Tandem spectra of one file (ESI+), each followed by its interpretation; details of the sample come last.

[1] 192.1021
[106.062,83]
[107.047,136]
[107.070,97]
[108.079,219]
[134.060,238] (C8H8NO+ loss of C3H6O)
[135.043,147]
[149.084,299] (C9H11NO+•)
[150.090,770] (C9H12NO+ loss of C2H2O)
[174.091,87] (C11H12NO+ loss of H2O)
[192.102,1000] (C11H14NO2+ precursor)
Assignment: Composition C11H14NO2+; not identified further. Observed at 2.4 min.

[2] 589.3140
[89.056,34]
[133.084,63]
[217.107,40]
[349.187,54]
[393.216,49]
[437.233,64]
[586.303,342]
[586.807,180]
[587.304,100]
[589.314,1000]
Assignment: Not annotated. Observed at 3.8 min.

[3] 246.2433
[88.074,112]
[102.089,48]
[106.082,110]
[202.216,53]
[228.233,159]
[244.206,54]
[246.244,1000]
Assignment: Not annotated. Observed at 4.6 min.

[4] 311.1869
[111.041,70]
[125.057,44]
[153.054,246] (C8H9O3+ loss of C9H18O2)
[191.107,152] (C12H15O2+ loss of C5H12O3)
[192.112,47]
[209.117,1000] (C12H17O3+ loss of C5H10O2)
[210.120,110]
[237.113,199] (C13H17O4+ loss of C4H10O)
Assignment: Likely formula C17H26O5 ([M+H]+, ion C17H27O5+). Observed at 5.4 min.

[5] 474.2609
[120.964,236]
[164.009,223] (C2H8NNaO4P+)
[195.001,60]
[311.260,1000]
[312.263,223]
[431.217,341] (C19H37NaO7P+ loss of C2H5N)
[432.218,67]
[447.182,243]
[448.187,63]
[474.258,65] (C21H42NNaO7P+ precursor)
Assignment: Likely formula C21H42NO7P ([M+Na]+, ion C21H42NNaO7P+). Observed at 5.9 min.

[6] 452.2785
[155.009,45] (C3H8O5P+)
[280.264,190] (C18H34NO+ loss of C3H9O6P)
[281.268,41]
[311.259,1000] (C19H35O3+ loss of C2H8NO4P)
[312.263,203]
Assignment: Level 3: LPE 16:1 | C21H42NO7P | [M+H]+. Observed at 6.1 min.

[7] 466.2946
[98.982,41]
[294.281,155] (C19H36NO+ loss of C3H9O6P)
[325.275,1000] (C20H37O3+ loss of C2H8NO4P)
[326.278,239]
Assignment: LPE 17:1, C22H44NO7P, [M+H]+; lysophosphatidylethanolamine by its class-specific fragments. Observed at 6.4 min.

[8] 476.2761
[120.964,184]
[164.008,143] (C2H8NNaO4P+)
[195.004,76] (C3H9NaO6P+)
[311.257,82]
[313.274,1000] (C19H37O3+ loss of C2H7NNaO4P)
[314.278,181]
[337.276,80]
[405.167,67]
[433.231,625] (C19H39NaO7P+ loss of C2H5N)
[434.235,130]
Assignment: [M+Na]+ of C21H44NO7P. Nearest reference: LPE 16:0; the fit is partial. The spectrum gives chain length, not branching or attachment site. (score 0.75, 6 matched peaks). Observed at 6.4 min.

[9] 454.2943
[282.280,168] (C18H36NO+ loss of C3H9O6P)
[313.275,1000] (C19H37O3+ loss of C2H8NO4P)
[314.279,208]
Assignment: Fragments are those of a lysophosphatidylethanolamine. Mass fits LPE 16:0, C21H44NO7P, as [M+H]+. Observed at 6.4 min.

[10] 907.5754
[216.064,42] (C5H15NO6P+)
[282.279,53] (C18H36NO+)
[313.275,763]
[314.278,163]
[393.242,78]
[436.284,241]
[437.289,59]
[454.294,1000]
[455.297,252]
Assignment: Composition C42H89N2O14P2+; not identified further. Observed at 6.5 min.

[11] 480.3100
[97.098,48]
[135.116,65] (C10H15+)
[265.250,48]
[308.293,46] (C20H38NO+ loss of C3H9O6P)
[313.274,173] (C19H37O3+ loss of C4H10NO4P)
[339.290,1000] (C21H39O3+ loss of C2H8NO4P)
[340.293,292]
Assignment: [M+H]+ of LPE 18:1, C23H46NO7P (rule-based lipid annotation). Observed at 6.6 min.

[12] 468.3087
[95.082,81]
[155.009,115]
[313.276,112]
[327.227,57] (C15H36O5P+ loss of C7H11NO2)
[327.291,1000] (C20H39O3+ loss of C2H8NO4P)
[328.292,256]
[331.215,52]
Assignment: Fragments are those of a lysophosphatidylethanolamine. Mass fits LPE 17:0, C22H46NO7P, as [M+H]+. Observed at 6.6 min.

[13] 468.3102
[98.982,55]
[155.011,58]
[313.276,104]
[327.290,1000] (C20H39O3+ loss of C2H8NO4P)
[328.294,234]
Assignment: Fragments are those of a lysophosphatidylethanolamine. Mass fits LPE 17:0, C22H46NO7P, as [M+H]+. Branching and the place of the chain on the backbone are not determined. Observed at 6.6 min.

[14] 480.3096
[308.296,154] (C20H38NO+ loss of C3H9O6P)
[339.291,1000] (C21H39O3+ loss of C2H8NO4P)
[340.293,245]
Assignment: Fragments are those of a lysophosphatidylethanolamine. Mass fits LPE 18:1, C23H46NO7P, as [M+H]+. Double-bond position and branching are not determined. Observed at 6.6 min.

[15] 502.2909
[120.965,70]
[195.003,145] (C3H9NaO6P+)
[313.277,89]
[339.290,348] (C21H39O3+ loss of C2H7NNaO4P)
[340.295,128]
[441.238,114] (C21H39NaO6P+ loss of C2H7NO)
[459.248,1000] (C21H41NaO7P+ loss of C2H5N)
[460.252,225]
[475.214,156]
[502.291,164] (C23H46NNaO7P+ precursor)
Assignment: Tentative: LPE 18:1 (C23H46NO7P, [M+Na]+). Observed at 6.6 min.

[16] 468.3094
[155.010,130] (C3H8O5P+)
[296.297,160]
[297.301,59]
[313.273,97] (C19H37O3+ loss of C3H10NO4P)
[327.290,1000] (C20H39O3+ loss of C2H8NO4P)
[328.294,224]
Assignment: lysophosphatidylethanolamine; LPE 17:0; C22H46NO7P; [M+H]+. Branching and the place of the chain on the backbone are not determined. Observed at 6.7 min.

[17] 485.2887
[98.981,67]
[155.010,127] (C3H8O5P+)
[173.020,64]
[239.237,46] (C16H31O+)
[313.275,1000] (C19H37O3+ loss of C3H9O6P)
[314.278,214]
Assignment: LPG 16:0, C22H45O9P, [M+H]+ (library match). Observed at 6.7 min.

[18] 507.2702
[95.084,45]
[176.990,373]
[195.003,811] (C3H9NaO6P+)
[269.041,139]
[313.275,863] (C19H37O3+ loss of C3H8NaO6P)
[314.279,247]
[415.221,185] (C19H37NaO6P+ loss of C3H8O3)
[433.232,125]
[489.266,61]
[507.270,1000] (C22H45NaO9P+ precursor)
Assignment: [M+Na]+ of LPG 16:0, C22H45O9P. Observed at 6.7 min.

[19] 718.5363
[265.257,55]
[313.275,97] (C19H37O3+)
[339.288,51] (C21H39O3+)
[575.512,43]
[577.519,1000] (C37H69O4+ loss of C2H8NO4P)
[578.522,483]
[579.528,117]
Assignment: [M+H]+ of PE 34:1, C39H76NO8P (rule-based lipid annotation). Observed at 8.7 min.

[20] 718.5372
[135.115,51]
[247.246,51]
[265.253,82] (C18H33O+)
[282.279,43] (C18H36NO+)
[313.278,45]
[575.494,56]
[577.520,1000] (C37H69O4+ loss of C2H8NO4P)
[578.523,492]
[579.521,125]
Assignment: Fragments are those of a phosphatidylethanolamine. Mass fits PE 34:1, C39H76NO8P, as [M+H]+. Only the total of carbons and double bonds is known. Observed at 8.7 min.

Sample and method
Source: Leptospira
Mass spectrometer: maXis
Method: C18 LC-MS/MS positive mode, maXis
Strain: V10
Medium: medium with vitamin B12
Dataset: Leptospira-media-test
Accession: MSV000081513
